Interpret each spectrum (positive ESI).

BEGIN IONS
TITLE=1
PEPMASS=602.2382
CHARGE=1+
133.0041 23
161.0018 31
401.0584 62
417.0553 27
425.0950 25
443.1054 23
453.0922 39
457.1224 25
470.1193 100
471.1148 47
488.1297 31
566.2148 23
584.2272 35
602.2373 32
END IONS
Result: Formula only (level 4): C28H33F2N7O4S, [M+H]+. Observed at 3.5 min.
Annotated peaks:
  401.0584: C17H12FN5O4S+•
  417.0553: C17H11F2N6O3S+
  443.1054: C20H18FN5O4S+•
  453.0922: C21H16FN5O4S+•
  457.1224: C21H20FN5O4S+•
  470.1193: C21H18F2N7O2S+
  471.1148: C22H19F2N5O3S+•
  488.1297: C21H20F2N7O3S+
  566.2148: C28H30F2N7O2S+
  584.2272: C28H32F2N7O3S+
  602.2373: C28H34F2N7O4S+ precursor

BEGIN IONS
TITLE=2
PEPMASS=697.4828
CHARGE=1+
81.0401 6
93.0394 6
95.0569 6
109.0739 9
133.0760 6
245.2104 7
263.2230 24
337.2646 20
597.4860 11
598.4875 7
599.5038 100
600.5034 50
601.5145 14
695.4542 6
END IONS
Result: C39H70O8P+; most likely C39H69O8P as [M+H]+. No structure assigned. Likely class: Glycerophospholipids. (p = 0.91). Observed at 6.5 min.
Annotated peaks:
  245.2104: C14H29O3+
  263.2230: C14H31O4+
  597.4860: C39H65O4+
  599.5038: C39H67O4+

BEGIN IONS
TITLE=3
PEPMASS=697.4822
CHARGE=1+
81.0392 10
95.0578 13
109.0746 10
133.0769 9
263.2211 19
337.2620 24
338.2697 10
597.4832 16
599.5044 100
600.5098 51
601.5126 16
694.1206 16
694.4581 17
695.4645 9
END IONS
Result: C39H70O8P+; most likely C39H69O8P as [M+H]+. No structure assigned. Likely class: Glycerophospholipids. (p = 0.91). Observed at 6.5 min.
Annotated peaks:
  263.2211: C14H31O4+
  599.5044: C39H67O4+
  600.5098: C39H68O4+•

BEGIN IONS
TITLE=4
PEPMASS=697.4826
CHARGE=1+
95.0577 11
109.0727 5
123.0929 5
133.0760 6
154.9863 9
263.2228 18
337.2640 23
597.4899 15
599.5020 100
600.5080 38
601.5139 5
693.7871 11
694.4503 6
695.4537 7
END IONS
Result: C39H70O8P+; most likely C39H69O8P as [M+H]+. No structure assigned. Likely class: Glycerophospholipids. (p = 0.92). Observed at 6.5 min.
Annotated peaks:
  263.2228: C14H31O4+
  597.4899: C39H65O4+
  599.5020: C39H67O4+

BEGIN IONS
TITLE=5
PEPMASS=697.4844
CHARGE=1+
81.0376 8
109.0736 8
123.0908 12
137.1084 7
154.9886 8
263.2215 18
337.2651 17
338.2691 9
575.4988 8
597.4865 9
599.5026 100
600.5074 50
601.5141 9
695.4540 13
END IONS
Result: C39H70O8P+; most likely C39H69O8P as [M+H]+. No structure assigned. Likely class: Glycerophospholipids. (p = 0.91). Observed at 6.6 min.
Annotated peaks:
  154.9886: C6H4O3P+
  263.2215: C14H31O4+
  597.4865: C39H65O4+
  599.5026: C39H67O4+

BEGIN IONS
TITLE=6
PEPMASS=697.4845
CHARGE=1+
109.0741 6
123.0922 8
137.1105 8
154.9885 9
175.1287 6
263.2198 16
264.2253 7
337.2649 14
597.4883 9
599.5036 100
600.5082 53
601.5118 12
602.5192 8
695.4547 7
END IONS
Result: C39H70O8P+; most likely C39H69O8P as [M+H]+. No structure assigned. Likely class: Glycerophospholipids. (p = 0.92). Observed at 6.6 min.
Annotated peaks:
  154.9885: C6H4O3P+
  597.4883: C39H65O4+
  599.5036: C39H67O4+
  600.5082: C39H68O4+•

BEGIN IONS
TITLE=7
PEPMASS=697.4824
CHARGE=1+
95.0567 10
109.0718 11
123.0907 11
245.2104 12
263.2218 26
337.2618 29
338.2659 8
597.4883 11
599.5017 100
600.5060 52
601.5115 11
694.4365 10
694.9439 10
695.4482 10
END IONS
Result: C39H70O8P+; most likely C39H69O8P as [M+H]+. No structure assigned. Likely class: Glycerophospholipids. (p = 0.91). Observed at 6.6 min.
Annotated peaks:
  245.2104: C14H29O3+
  263.2218: C14H31O4+
  597.4883: C39H65O4+
  599.5017: C39H67O4+

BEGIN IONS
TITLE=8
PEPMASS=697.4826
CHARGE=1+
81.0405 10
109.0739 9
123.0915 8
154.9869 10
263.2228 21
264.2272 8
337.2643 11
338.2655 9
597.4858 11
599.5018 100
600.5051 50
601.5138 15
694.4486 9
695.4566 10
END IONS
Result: C39H70O8P+; most likely C39H69O8P as [M+H]+. No structure assigned. Likely class: Glycerophospholipids. (p = 0.91). Observed at 6.7 min.
Annotated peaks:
  263.2228: C14H31O4+
  597.4858: C39H65O4+
  599.5018: C39H67O4+

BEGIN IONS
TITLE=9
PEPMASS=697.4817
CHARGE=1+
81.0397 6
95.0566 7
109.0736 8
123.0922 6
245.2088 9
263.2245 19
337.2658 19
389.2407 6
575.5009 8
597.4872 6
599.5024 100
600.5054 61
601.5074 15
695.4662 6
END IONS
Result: C39H70O8P+; most likely C39H69O8P as [M+H]+. No structure assigned. Likely class: Glycerophospholipids. (p = 0.92). Observed at 6.7 min.
Annotated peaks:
  575.5009: C37H67O4+
  597.4872: C39H65O4+
  599.5024: C39H67O4+

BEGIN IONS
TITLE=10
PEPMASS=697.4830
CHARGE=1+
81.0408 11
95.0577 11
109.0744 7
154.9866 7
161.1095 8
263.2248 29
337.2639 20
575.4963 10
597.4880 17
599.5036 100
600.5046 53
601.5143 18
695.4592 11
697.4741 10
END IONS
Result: C39H70O8P+; most likely C39H69O8P as [M+H]+. No structure assigned. Likely class: Glycerophospholipids. (p = 0.92). Observed at 6.7 min.
Annotated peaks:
  597.4880: C39H65O4+
  599.5036: C39H67O4+
  697.4741: C39H70O8P+ precursor

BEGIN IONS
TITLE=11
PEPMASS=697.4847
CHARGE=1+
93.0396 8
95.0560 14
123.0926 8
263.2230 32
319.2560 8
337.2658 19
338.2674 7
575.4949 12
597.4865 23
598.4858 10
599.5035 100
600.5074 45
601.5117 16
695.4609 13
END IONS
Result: C39H70O8P+; most likely C39H69O8P as [M+H]+. No structure assigned. Likely class: Glycerophospholipids. (p = 0.91). Observed at 6.9 min.
Annotated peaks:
  263.2230: C14H31O4+
  597.4865: C39H65O4+
  599.5035: C39H67O4+

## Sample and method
Sample origin: Chalciporus piperatus
Mass spectrometer: impact HD
Sample: material: mushroom fruiting body tissue; extract: methanol; setting: wild collected, mushroom festival, rural
Title: Mount Pisgah Mushrooms 2019 Samples
Keywords: Mushrooms, Mount Pisgah
